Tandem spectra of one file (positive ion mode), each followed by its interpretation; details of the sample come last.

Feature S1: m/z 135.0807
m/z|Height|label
53.0397|59|C4H5+ loss of C5H6O
55.0553|14|
57.0345|32|
59.0501|132|C3H7O+ loss of C6H4
67.0551|39|
73.0293|80|
73.0657|676|
77.0395|67|C6H5+ loss of C3H6O
79.0550|285|C6H7+ loss of C3H4O
81.0708|41|C6H9+ loss of C3H2O
89.0605|146|
91.0550|110|C7H7+ loss of C2H4O
93.0706|218|C7H9+ loss of C2H2O
95.0499|327|C6H7O+ loss of C3H4
105.0454|123|
105.0700|58|C8H9+ loss of CH2O
107.0498|999|C7H7O+ loss of C2H4
107.0862|372|C8H11+ loss of CO
108.0527|24|
108.0891|10|
109.0656|10|
117.0704|40|
117.0909|13|
135.0809|502|precursor
Call: Composition C9H11O+; not identified further. Observed at 13.8 min.

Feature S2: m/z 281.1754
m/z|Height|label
57.0709|146|C4H9+
67.0552|456|C5H7+
69.0708|157|C5H9+
81.0707|781|C6H9+
82.0739|245|
83.0862|222|C6H11+ loss of C10H14O4
93.0705|191|C7H9+ loss of C9H16O4
95.0862|999|C7H11+ loss of C9H14O4
96.0896|333|
97.0654|193|C6H9O+ loss of C10H16O3
99.0448|140|C5H7O2+ loss of C11H18O2
107.0861|312|C8H11+ loss of C8H14O4
109.0655|207|C7H9O+ loss of C9H16O3
109.1017|648|C8H13+ loss of C8H12O4
110.1050|215|
111.0808|146|C7H11O+ loss of C9H14O3
113.0604|145|C6H9O2+ loss of C10H16O2
119.0859|197|C9H11+ loss of C7H14O4
121.1017|426|C9H13+ loss of C7H12O4
123.0809|366|C8H11O+ loss of C8H14O3
123.1173|293|C9H15+ loss of C7H10O4
133.1016|317|C10H13+ loss of C6H12O4
135.1173|286|C10H15+ loss of C6H10O4
147.1172|200|C11H15+ loss of C5H10O4
149.1329|165|C11H17+ loss of C5H8O4
161.1328|166|C12H17+ loss of C4H8O4
169.0863|172|C9H13O3+ loss of C7H12O
177.1281|193|C12H17O+ loss of C4H8O3
181.1225|184|C11H17O2+ loss of C5H8O2
205.1228|229|C13H17O2+ loss of C3H8O2
217.1595|165|C15H21O+ loss of CH2O2 + H2O
235.1694|179|C15H23O2+ loss of CH2O2
245.1543|309|C16H21O2+ loss of 2 H2O
263.1283|298|
263.1647|617|C16H23O3+ loss of H2O
281.1754|175|precursor
Call: Composition C16H25O4+; not identified further. Observed at 13.9 min.

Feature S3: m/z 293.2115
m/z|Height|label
67.0552|178|C5H7+
69.0708|130|C5H9+
79.0550|133|C6H7+
81.0707|340|C6H9+
83.0862|121|C6H11+
91.0549|145|C7H7+
93.0706|230|C7H9+
95.0499|164|C6H7O+ loss of C12H22O2
95.0862|348|C7H11+ loss of C11H18O3
97.0656|135|C6H9O+ loss of C12H20O2
105.0704|191|C8H9+ loss of C10H20O3
107.0861|254|C8H11+ loss of C10H18O3
109.1018|245|C8H13+ loss of C10H16O3
119.0861|276|C9H11+ loss of C9H18O3
121.1017|290|C9H13+ loss of C9H16O3
123.0810|300|C8H11O+ loss of C10H18O2
131.0859|208|C10H11+ loss of C8H18O3
133.1016|354|C10H13+ loss of C8H16O3
135.0810|187|C9H11O+ loss of C9H18O2
135.1172|221|C10H15+ loss of C8H14O3
137.0965|156|C9H13O+ loss of C9H16O2
145.1016|208|C11H13+ loss of C7H16O3
147.1172|261|C11H15+ loss of C7H14O3
149.0967|241|C10H13O+ loss of C8H16O2
151.1123|335|C10H15O+ loss of C8H14O2
159.1173|236|C12H15+ loss of C6H14O3
161.1326|132|C12H17+ loss of C6H12O3
163.1121|281|C11H15O+ loss of C7H14O2
173.1329|169|C13H17+ loss of C5H12O3
177.1278|226|C12H17O+ loss of C6H12O2
191.1434|145|C13H19O+ loss of C5H10O2
203.1439|213|C14H19O+ loss of C4H10O2
239.1795|145|C18H23+ loss of 3 H2O
257.1902|270|C18H25O+ loss of 2 H2O
275.2012|999|C18H27O2+ loss of H2O
293.2117|430|precursor
Call: Likely formula C18H28O3 ([M+H]+, ion C18H29O3+). Observed at 13.9 min.

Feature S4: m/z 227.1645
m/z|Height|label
69.0709|219|C5H9+ loss of C8H14O3
71.0500|164|C4H7O+ loss of C9H16O2
81.0707|314|C6H9+ loss of C7H14O3
83.0863|263|C6H11+ loss of C7H12O3
85.0656|462|C5H9O+ loss of C8H14O2
93.0705|263|C7H9+ loss of C6H14O3
95.0863|469|C7H11+ loss of C6H12O3
97.0656|233|C6H9O+ loss of C7H14O2
107.0863|350|C8H11+ loss of C5H12O3
109.0654|415|C7H9O+ loss of C6H14O2
109.1019|489|C8H13+ loss of C5H10O3
111.0447|168|C6H7O2+ loss of C7H16O
111.0810|171|C7H11O+ loss of C6H12O2
113.0604|180|C6H9O2+ loss of C7H14O
121.1017|681|C9H13+ loss of C4H10O3
123.0810|999|C8H11O+ loss of C5H12O2
123.1173|276|C9H15+ loss of C4H8O3
125.0965|194|C8H13O+ loss of C5H10O2
131.0860|182|C10H11+ loss of C3H12O3
135.0808|173|
135.1172|266|C10H15+ loss of C3H8O3
139.1121|159|C9H15O+ loss of C4H8O2
145.1017|186|C11H13+ loss of C2H10O3
149.0966|533|C10H13O+ loss of C3H10O2
149.1331|353|C11H17+ loss of C2H6O3
151.1124|240|C10H15O+ loss of C3H8O2
163.1120|403|C11H15O+ loss of C2H8O2
163.1484|205|C12H19+ loss of CH2O2 + H2O
167.1072|297|C10H15O2+ loss of C3H8O
169.0864|580|C9H13O3+ loss of C4H10
175.1481|166|
181.1229|309|C11H17O2+ loss of C2H6O
191.1074|496|
191.1437|318|C13H19O+ loss of 2 H2O
209.1181|367|
209.1541|489|C13H21O2+ loss of H2O
Call: Likely formula C13H22O3 ([M+H]+, ion C13H23O3+). Observed at 13.9 min.

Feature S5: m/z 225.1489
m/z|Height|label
57.0709|160|C4H9+ loss of C9H12O3
69.0708|209|C5H9+ loss of C8H12O3
81.0344|179|C5H5O+ loss of C8H16O2
81.0707|287|C6H9+ loss of C7H12O3
83.0862|195|C6H11+ loss of C7H10O3
93.0705|210|C7H9+ loss of C6H12O3
95.0862|472|C7H11+ loss of C6H10O3
97.0656|175|C6H9O+ loss of C7H12O2
107.0861|380|C8H11+ loss of C5H10O3
109.0655|221|C7H9O+ loss of C6H12O2
109.1018|485|C8H13+ loss of C5H8O3
113.0602|210|C6H9O2+ loss of C7H12O
119.0861|554|C9H11+ loss of C4H10O3
121.1017|298|C9H13+ loss of C4H8O3
123.0446|232|C7H7O2+ loss of C6H14O
123.0809|248|C8H11O+ loss of C5H10O2
123.1171|259|C9H15+ loss of C4H6O3
133.1017|382|C10H13+ loss of C3H8O3
137.0966|371|C9H13O+ loss of C4H8O2
147.1169|199|C11H15+ loss of C2H6O3
149.1328|391|C11H17+ loss of C2H4O3
151.0288|187|
151.1125|160|C10H15O+ loss of C3H6O2
155.0167|346|
161.0966|466|C11H13O+ loss of C2H8O2
161.1326|319|C12H17+ loss of CH2O2 + H2O
165.0915|392|C10H13O2+ loss of C3H8O
179.1072|999|C11H15O2+ loss of C2H6O
179.1429|180|
180.1750|164|
189.0921|189|
189.1281|228|C13H17O+ loss of 2 H2O
189.1644|257|
207.1386|571|C13H19O2+ loss of H2O
207.1752|198|
225.1469|167|
Call: Composition C13H21O3+; not identified further. Observed at 13.9 min.

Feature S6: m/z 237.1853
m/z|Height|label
81.0707|552|C6H9+ loss of C9H16O2
93.0705|437|C7H9+ loss of C8H16O2
95.0862|950|C7H11+ loss of C8H14O2
97.0654|289|C6H9O+ loss of C9H16O
105.0705|448|C8H9+ loss of C7H16O2
107.0860|601|C8H11+ loss of C7H14O2
109.1018|906|C8H13+ loss of C7H12O2
119.0861|999|C9H11+ loss of C6H14O2
121.0653|386|C8H9O+ loss of C7H16O
121.1016|522|C9H13+ loss of C6H12O2
123.0811|676|C8H11O+ loss of C7H14O
131.0859|482|
133.1015|311|C10H13+ loss of C5H12O2
135.0808|648|C9H11O+ loss of C6H14O
135.1172|369|C10H15+ loss of C5H10O2
137.0966|443|C9H13O+ loss of C6H12O
145.1016|888|
147.1172|294|C11H15+ loss of C4H10O2
149.0967|280|C10H13O+ loss of C5H12O
159.1173|839|C12H15+ loss of C3H10O2
161.1328|287|C12H17+ loss of C3H8O2
163.1121|378|C11H15O+ loss of C4H10O
173.1329|689|C13H17+ loss of C2H8O2
175.1124|714|C12H15O+ loss of C3H10O
177.0917|550|
177.1280|693|C12H17O+ loss of C3H8O
179.0711|421|
179.1071|803|C11H15O2+ loss of C4H10
191.1437|396|C13H19O+ loss of C2H6O
191.1799|303|C14H23+ loss of CH2O2
201.1286|487|
201.1645|939|C15H21+ loss of 2 H2O
219.1028|480|
219.1387|752|
219.1745|836|C15H23O+ loss of H2O
237.1858|767|precursor
Call: Composition C15H25O2+; not identified further. Observed at 13.9 min.

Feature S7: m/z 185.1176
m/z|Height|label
55.0553|174|C4H7+ loss of C6H10O3
57.0709|228|C4H9+ loss of C6H8O3
67.0552|339|C5H7+ loss of C5H10O3
69.0708|717|C5H9+ loss of C5H8O3
71.0500|377|C4H7O+ loss of C6H10O2
79.0551|226|C6H7+ loss of C4H10O3
81.0707|536|C6H9+ loss of C4H8O3
83.0864|563|C6H11+ loss of C4H6O3
85.0656|466|C5H9O+ loss of C5H8O2
93.0706|690|C7H9+ loss of C3H8O3
95.0862|330|C7H11+ loss of C3H6O3
97.0291|220|C5H5O2+ loss of C5H12O
97.0655|358|C6H9O+ loss of C4H8O2
97.1018|335|C7H13+ loss of C3H4O3
107.0862|795|C8H11+ loss of C2H6O3
109.0654|183|C7H9O+ loss of C3H8O2
109.1018|735|C8H13+ loss of C2H4O3
111.0447|172|C6H7O2+ loss of C4H10O
111.0811|236|C7H11O+ loss of C3H6O2
113.0603|197|C6H9O2+ loss of C4H8O
114.9569|199|
116.9726|171|
117.9803|621|
121.0654|201|C8H9O+ loss of C2H8O2
121.1017|999|C9H13+ loss of CH2O2 + H2O
123.1174|886|C9H15+ loss of CH2O3
125.0965|295|C8H13O+ loss of C2H4O2
127.1122|175|C8H15O+ loss of C2H2O2
131.0859|454|C10H11+ loss of 3 H2O
139.1123|522|C9H15O+ loss of CH2O2
149.0966|838|C10H13O+ loss of 2 H2O
149.1330|909|
161.9700|188|
167.1072|832|C10H15O2+ loss of H2O
167.1436|506|
185.1176|222|precursor
Call: Likely formula C10H16O3 ([M+H]+, ion C10H17O3+). Observed at 13.8 min.

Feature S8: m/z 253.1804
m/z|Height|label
67.0551|28|
81.0707|57|C6H9+ loss of C9H16O3
83.0862|31|
85.0655|33|
93.0707|32|
95.0498|29|
95.0862|198|C7H11+ loss of C8H14O3
99.0811|667|C6H11O+ loss of C9H14O2
107.0861|84|C8H11+ loss of C7H14O3
109.1017|60|C8H13+ loss of C7H12O3
111.0811|48|C7H11O+ loss of C8H14O2
113.0602|599|C6H9O2+ loss of C9H16O
119.0861|45|C9H11+ loss of C6H14O3
121.1017|48|C9H13+ loss of C6H12O3
123.0809|939|C8H11O+ loss of C7H14O2
123.1170|42|C9H15+ loss of C6H10O3
125.0601|31|
125.0966|43|C8H13O+ loss of C7H12O2
133.1016|50|C10H13+ loss of C5H12O3
135.1173|32|
139.0757|28|
141.0913|999|C8H13O2+ loss of C7H12O
147.1173|36|
161.1330|32|
173.1331|55|C13H17+ loss of C2H8O3
175.1122|47|C12H15O+ loss of C3H10O2
189.1280|91|C13H17O+ loss of C2H8O2
189.1641|52|C14H21+ loss of CH2O2 + H2O
191.1434|29|
193.1232|30|
195.1022|41|C11H15O3+ loss of C4H10
207.1387|40|
217.1230|99|
217.1581|39|
235.1335|123|
235.1701|67|C15H23O2+ loss of H2O
Call: Composition C15H25O3+; not identified further. Observed at 13.9 min.

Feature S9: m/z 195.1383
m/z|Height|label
57.0709|999|C4H9+ loss of C8H10O2
67.0551|166|C5H7+ loss of C7H12O2
69.0707|106|C5H9+ loss of C7H10O2
79.0550|121|C6H7+ loss of C6H12O2
81.0707|504|C6H9+ loss of C6H10O2
83.0499|77|C5H7O+ loss of C7H12O
83.0862|83|C6H11+ loss of C6H8O2
91.0550|49|C7H7+ loss of C5H12O2
93.0706|275|C7H9+ loss of C5H10O2
95.0862|277|C7H11+ loss of C5H8O2
97.0654|58|C6H9O+ loss of C6H10O
107.0861|222|C8H11+ loss of C4H8O2
109.1017|247|C8H13+ loss of C4H6O2
111.0809|61|C7H11O+ loss of C5H8O
117.0336|45|
121.0654|49|C8H9O+ loss of C4H10O
121.1016|227|C9H13+ loss of C3H6O2
125.0601|44|C7H9O2+ loss of C5H10
127.1122|330|C8H15O+ loss of C4H4O
133.1017|79|C10H13+ loss of C2H6O2
135.0809|67|C9H11O+ loss of C3H8O
135.1172|377|C10H15+ loss of C2H4O2
137.0964|97|C9H13O+ loss of C3H6O
137.1328|166|C10H17+ loss of C2H2O2
145.0287|486|
149.0964|55|C10H13O+ loss of C2H6O
149.1329|129|C11H17+ loss of CH2O2
159.1172|76|C12H15+ loss of 2 H2O
163.0393|90|
163.0760|49|
167.1431|52|C11H19O+ loss of CO
177.0551|930|
177.0899|51|
177.1285|110|C12H17O+ loss of H2O
177.1642|156|
195.1386|178|precursor
Call: Composition C12H19O2+; not identified further. Possibly formed in the source. Observed at 13.9 min.

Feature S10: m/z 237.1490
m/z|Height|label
67.0552|339|C5H7+ loss of C9H14O3
81.0707|702|C6H9+ loss of C8H12O3
93.0707|585|C7H9+ loss of C7H12O3
95.0863|999|C7H11+ loss of C7H10O3
97.0657|268|C6H9O+ loss of C8H12O2
105.0704|371|C8H9+ loss of C6H12O3
107.0862|604|C8H11+ loss of C6H10O3
109.0655|263|C7H9O+ loss of C7H12O2
109.1018|736|C8H13+ loss of C6H8O3
119.0861|747|C9H11+ loss of C5H10O3
121.0653|527|C8H9O+ loss of C6H12O2
121.1017|514|C9H13+ loss of C5H8O3
123.0810|723|C8H11O+ loss of C6H10O2
131.0860|563|C10H11+ loss of C4H10O3
133.1016|328|C10H13+ loss of C4H8O3
135.0809|885|C9H11O+ loss of C5H10O2
135.1171|415|C10H15+ loss of C4H6O3
137.0966|474|
145.1017|718|C11H13+ loss of C3H8O3
147.1172|293|C11H15+ loss of C3H6O3
149.0967|297|C10H13O+ loss of C4H8O2
159.1172|762|C12H15+ loss of C2H6O3
161.1332|258|C12H17+ loss of C2H4O3
173.1331|608|C13H17+ loss of CH2O2 + H2O
175.1123|748|C12H15O+ loss of C2H6O2
177.0916|588|C11H13O2+ loss of C3H8O
177.1281|619|C12H17O+ loss of C2H4O2
179.0708|527|
179.1070|583|C11H15O2+ loss of C3H6O
191.1437|371|C13H19O+ loss of CH2O2
201.1284|580|C14H17O+ loss of 2 H2O
201.1644|643|
219.1029|504|
219.1387|863|C14H19O2+ loss of H2O
219.1745|489|
237.1485|418|precursor
Call: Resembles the [M+H]+ spectrum of parthenolide (C=C1C(=O)OC2C1CCC(C)=CCCC1(C)OC21, m/z 249.1485); the precursor differs by -C. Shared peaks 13, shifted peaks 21. Formula C14H20O3, [M+H]+. Treat the relationship as a lead only. Observed at 13.9 min.

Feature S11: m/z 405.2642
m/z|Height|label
81.0708|334|C6H9+
93.0706|329|C7H9+
95.0862|407|C7H11+
105.0705|999|C8H9+
107.0862|448|C8H11+
109.1018|320|C8H13+
119.0861|239|C9H11+
121.1018|300|C9H13+
123.0810|179|C8H11O+
131.0860|215|C10H11+
133.1017|362|C10H13+
135.1172|306|C10H15+
145.1015|459|C11H13+
147.1173|356|C11H15+
157.1018|218|C12H13+
159.1172|340|C12H15+
161.1331|176|C12H17+
163.1124|223|C11H15O+
171.1171|195|C13H15+
173.1329|188|C13H17+
175.1123|295|C12H15O+
177.1279|197|C12H17O+
181.1226|197|C11H17O2+
185.1331|194|C14H17+
193.1231|214|C12H17O2+
195.1388|198|C12H19O2+
199.1489|239|C15H19+
263.2024|216|C17H27O2+ loss of C7H10O3
305.2271|218|C23H29+ loss of CH8O5
323.2376|405|C23H31O+ loss of CH6O4
333.2223|350|C24H29O+ loss of H8O4
341.2484|859|C23H33O2+ loss of CH2O2 + H2O
351.2330|739|C24H31O2+ loss of 3 H2O
359.2585|175|C23H35O3+ loss of CH2O2
369.2434|721|C24H33O3+ loss of 2 H2O
387.2543|634|C24H35O4+ loss of H2O
Call: Composition C24H37O5+; not identified further. Likely class: Steroids and steroid derivatives. Observed at 13.9 min.

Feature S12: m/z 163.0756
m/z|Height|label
55.0553|131|C4H7+ loss of C6H4O2
57.0709|277|
59.0501|14|
67.0549|8|
69.0708|11|
71.0501|9|
73.0656|50|
79.0551|34|C6H7+ loss of C4H4O2
81.0708|70|C6H9+ loss of C4H2O2
83.0864|55|
85.0292|32|C4H5O2+ loss of C6H6
89.0605|409|
91.0549|42|C7H7+ loss of C3H4O2
93.0706|84|C7H9+ loss of C3H2O2
95.0498|8|
95.0863|33|
101.0968|129|
105.0343|8|
105.0704|31|C8H9+ loss of C2H2O2
107.0497|40|C7H7O+ loss of C3H4O
107.0709|100|
107.0862|142|C8H11+ loss of C2O2
115.0551|15|
117.0703|137|C9H9+ loss of CH2O2
119.0861|28|
121.0653|117|C8H9O+ loss of C2H2O
121.1017|128|
135.0446|28|
135.0809|47|C9H11O+ loss of CO
135.1171|42|
145.0653|734|C10H9O+ loss of H2O
145.1018|62|
145.1121|12|
146.0247|13|
146.0686|9|
163.0758|999|precursor
Call: Composition C10H11O2+; not identified further. Observed at 13.9 min.

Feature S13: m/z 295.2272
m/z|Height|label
55.0552|260|C4H7+
67.0552|598|C5H7+
69.0708|349|C5H9+
71.0865|264|C5H11+
79.0551|383|C6H7+
81.0707|884|C6H9+
83.0863|339|C6H11+
91.0550|258|C7H7+
93.0706|805|C7H9+
95.0862|999|C7H11+
97.0655|294|C6H9O+ loss of C12H22O2
97.1019|427|C7H13+ loss of C11H18O3
99.0811|291|C6H11O+ loss of C12H20O2
105.0705|251|C8H9+ loss of C10H22O3
107.0862|667|C8H11+ loss of C10H20O3
109.1018|813|C8H13+ loss of C10H18O3
111.0811|220|C7H11O+ loss of C11H20O2
119.0860|516|C9H11+ loss of C9H20O3
121.1017|964|C9H13+ loss of C9H18O3
123.0810|420|C8H11O+ loss of C10H20O2
123.1174|236|C9H15+ loss of C9H16O3
125.0966|936|C8H13O+ loss of C10H18O2
133.1016|416|C10H13+ loss of C8H18O3
135.1173|887|C10H15+ loss of C8H16O3
137.0965|867|C9H13O+ loss of C9H18O2
139.1121|221|C9H15O+ loss of C9H16O2
145.1016|214|C11H13+ loss of C7H18O3
147.1173|422|C11H15+ loss of C7H16O3
149.1329|354|C11H17+ loss of C7H14O3
151.1121|288|C10H15O+ loss of C8H16O2
161.1329|252|C12H17+ loss of C6H14O3
163.1120|230|C11H15O+ loss of C7H16O2
181.1230|236|C11H17O2+ loss of C7H14O
249.2219|267|C17H29O+ loss of CH2O2
259.2065|237|C18H27O+ loss of 2 H2O
277.2169|816|C18H29O2+ loss of H2O
Call: Composition C18H31O3+; not identified further. Observed at 13.9 min.

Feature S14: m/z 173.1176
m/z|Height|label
55.0552|46|C4H7+ loss of C5H10O3
57.0344|34|C3H5O+ loss of C6H12O2
57.0709|42|C4H9+ loss of C5H8O3
59.0500|45|C3H7O+ loss of C6H10O2
67.0552|519|C5H7+ loss of C4H10O3
69.0708|44|C5H9+ loss of C4H8O3
71.0501|68|C4H7O+ loss of C5H10O2
71.0866|54|
73.0656|41|C4H9O+ loss of C5H8O2
81.0706|140|C6H9+ loss of C3H8O3
83.0864|78|C6H11+ loss of C3H6O3
85.0655|80|C5H9O+ loss of C4H8O2
91.0550|48|C7H7+ loss of C2H10O3
93.0708|61|C7H9+ loss of C2H8O3
95.0862|237|C7H11+ loss of C2H6O3
97.0655|78|C6H9O+ loss of C3H8O2
99.0812|50|C6H11O+ loss of C3H6O2
109.0652|53|C7H9O+ loss of C2H8O2
109.1018|999|C8H13+ loss of CH2O2 + H2O
111.0446|48|
111.0810|37|C7H11O+ loss of C2H6O2
113.0604|78|C6H9O2+ loss of C3H8O
113.0966|42|C7H13O+ loss of C2H4O2
115.0759|44|C6H11O2+ loss of C3H6O
119.0860|67|C9H11+ loss of 3 H2O
121.1018|76|
127.0760|80|C7H11O2+ loss of C2H6O
127.1120|49|C8H15O+ loss of CH2O2
131.0859|92|
137.0601|40|
137.0963|67|C9H13O+ loss of 2 H2O
145.1018|45|
146.0604|35|
155.0704|74|
155.1073|106|C9H15O2+ loss of H2O
173.1178|80|precursor
Call: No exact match. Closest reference: FA 9:2 ([M+H]+ 155.1067), shifted by +18.0106 (+H2O). (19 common, 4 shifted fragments) That gives C9H17O3+. Probably water added: a hydrated form, or a less dehydrated ion of the same compound; the site is not known. The formula is firmer than the structure. Observed at 13.9 min.

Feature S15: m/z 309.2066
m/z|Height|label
67.0552|180|C5H7+
69.0708|172|C5H9+
79.0550|174|C6H7+
81.0707|382|C6H9+
93.0706|318|C7H9+
95.0498|175|C6H7O+
95.0862|411|C7H11+
97.0655|207|C6H9O+
99.0810|203|C6H11O+
107.0861|352|C8H11+
109.0655|233|C7H9O+
109.1018|311|C8H13+
111.0810|220|C7H11O+ loss of C11H18O3
119.0860|221|C9H11+ loss of C9H18O4
121.1017|342|C9H13+ loss of C9H16O4
123.0810|502|C8H11O+ loss of C10H18O3
125.0966|240|C8H13O+ loss of C10H16O3
131.0861|202|C10H11+ loss of C8H18O4
133.1016|277|C10H13+ loss of C8H16O4
135.0809|176|C9H11O+ loss of C9H18O3
135.1172|215|C10H15+ loss of C8H14O4
137.0965|212|C9H13O+ loss of C9H16O3
145.1017|262|C11H13+ loss of C7H16O4
147.1172|217|C11H15+ loss of C7H14O4
149.0966|202|C10H13O+ loss of C8H16O3
151.1122|214|C10H15O+ loss of C8H14O3
161.0964|225|C11H13O+ loss of C7H16O3
163.1121|226|C11H15O+ loss of C7H14O3
193.1227|184|
245.1909|313|C17H25O+ loss of CH2O2 + H2O
255.1746|293|C18H23O+ loss of 3 H2O
263.2016|268|C17H27O2+ loss of CH2O2
264.1717|363|
273.1857|999|C18H25O2+ loss of 2 H2O
291.1962|636|C18H27O3+ loss of H2O
309.2056|247|precursor
Call: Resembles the [M+H-2H2O]+ spectrum of FA 18:2;O3 (m/z 293.2111); the precursor differs by +O. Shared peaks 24, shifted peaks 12. That gives C18H29O4+. Likely change: an extra oxygen (hydroxylated or oxidized form). The scaffold is a hypothesis. Observed at 13.8 min.

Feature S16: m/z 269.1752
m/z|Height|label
67.0551|294|C5H7+
69.0708|388|C5H9+
81.0707|789|C6H9+ loss of C9H16O4
83.0863|256|C6H11+ loss of C9H14O4
93.0706|433|C7H9+ loss of C8H16O4
95.0863|999|C7H11+ loss of C8H14O4
97.0655|307|
97.1018|267|C7H13+ loss of C8H12O4
99.0812|275|
105.0705|257|C8H9+ loss of C7H16O4
107.0861|571|C8H11+ loss of C7H14O4
109.0654|282|C7H9O+ loss of C8H16O3
109.1018|841|C8H13+ loss of C7H12O4
111.0812|260|
113.0602|331|
119.0859|271|C9H11+ loss of C6H14O4
121.1018|571|C9H13+ loss of C6H12O4
123.0810|655|C8H11O+ loss of C7H14O3
123.1173|341|C9H15+ loss of C6H10O4
125.0965|267|C8H13O+ loss of C7H12O3
133.1014|378|C10H13+ loss of C5H12O4
135.0809|252|
135.1172|404|C10H15+ loss of C5H10O4
137.0964|342|C9H13O+ loss of C6H12O3
147.1172|274|C11H15+ loss of C4H10O4
149.1331|238|C11H17+ loss of C4H8O4
159.1173|249|C12H15+ loss of C3H10O4
161.1326|214|C12H17+ loss of C3H8O4
187.1488|452|C14H19+ loss of CH6O4
193.1231|231|C12H17O2+ loss of C3H8O2
205.1594|557|C14H21O+ loss of CH2O2 + H2O
215.1438|212|C15H19O+ loss of 3 H2O
223.1695|240|
233.1542|823|C15H21O2+ loss of 2 H2O
251.1636|234|
251.2017|392|
Call: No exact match. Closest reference: Acaranoic acid, CCCCCCCCCCC1CC(C(=O)O)C(C)C(=O)O1 ([M+H]+ 299.2217), shifted by -30.0470 (-C2H6). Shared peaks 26, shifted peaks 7. Likely C15H24O4, observed as [M+H]+. The link is tentative. Observed at 13.9 min.

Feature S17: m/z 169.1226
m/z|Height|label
57.0344|40|
57.0709|47|C4H9+ loss of C6H8O2
67.0551|84|C5H7+ loss of C5H10O2
69.0708|251|C5H9+ loss of C5H8O2
71.0501|74|C4H7O+ loss of C6H10O
71.0865|33|
79.0550|47|C6H7+ loss of C4H10O2
81.0707|522|C6H9+ loss of C4H8O2
83.0499|30|
83.0862|54|C6H11+ loss of C4H6O2
85.0291|69|C4H5O2+ loss of C6H12
85.0654|39|
91.0549|47|C7H7+ loss of C3H10O2
93.0706|144|C7H9+ loss of C3H8O2
95.0500|46|C6H7O+ loss of C4H10O
95.0862|248|C7H11+ loss of C3H6O2
99.0809|43|C6H11O+ loss of C4H6O
105.0706|71|C8H9+ loss of C2H8O2
107.0862|450|C8H11+ loss of C2H6O2
109.0654|999|C7H9O+ loss of C3H8O
109.1018|440|C8H13+ loss of C2H4O2
111.0447|182|C6H7O2+ loss of C4H10
111.0811|63|C7H11O+ loss of C3H6O
111.1172|33|
113.0604|71|C6H9O2+ loss of C4H8
123.0809|370|C8H11O+ loss of C2H6O
123.1173|432|C9H15+ loss of CH2O2
127.0394|55|
127.0757|83|C7H11O2+ loss of C3H6
133.1016|187|C10H13+ loss of 2 H2O
141.0919|36|
141.1278|32|
151.0760|96|
151.1122|255|C10H15O+ loss of H2O
151.1488|88|
169.1227|136|precursor
Call: Composition C10H17O2+; not identified further. Observed at 13.9 min.

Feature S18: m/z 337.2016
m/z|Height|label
81.0707|93|C6H9+
93.0705|64|C7H9+
95.0863|130|C7H11+
107.0862|150|C8H11+
109.1018|131|C8H13+
111.0810|63|C7H11O+
119.0862|70|C9H11+
121.1017|112|C9H13+
123.0810|89|C8H11O+
123.1174|81|C9H15+
125.0966|77|C8H13O+
133.1015|75|C10H13+
135.0811|79|C9H11O+
135.1173|80|C10H15+
139.1121|110|C9H15O+ loss of C10H14O4
145.1018|61|C11H13+ loss of C8H16O5
147.1172|77|C11H15+ loss of C8H14O5
149.0965|74|C10H13O+ loss of C9H16O4
151.0759|104|C9H11O2+ loss of C10H18O3
163.0757|841|C10H11O2+ loss of C9H18O3
165.0914|388|C10H13O2+ loss of C9H16O3
177.0914|64|C11H13O2+ loss of C8H16O3
178.1231|105|
181.0865|90|C10H13O3+ loss of C9H16O2
203.1076|125|C13H15O2+ loss of C6H14O3
205.1232|66|C13H17O2+ loss of C6H12O3
255.2115|226|
273.1867|90|C18H25O2+ loss of CH2O2 + H2O
273.2225|282|
283.1707|154|C19H23O2+ loss of 3 H2O
283.2066|84|
301.1813|663|C19H25O3+ loss of 2 H2O
301.2177|203|
319.1919|999|C19H27O4+ loss of H2O
319.2274|176|
337.2002|62|precursor
Call: Composition C19H29O5+; not identified further. Observed at 13.9 min.

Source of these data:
Sample origin: Mus musculus
Mass spectrometer: Q-Exactive
Study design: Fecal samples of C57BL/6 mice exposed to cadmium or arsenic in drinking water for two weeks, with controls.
Material: feces
Method: nanoLC Q-Exactive positive DDA
Strain: C57BL/6
Time: 2 weeks exposure
Medium: drinking water
Dataset: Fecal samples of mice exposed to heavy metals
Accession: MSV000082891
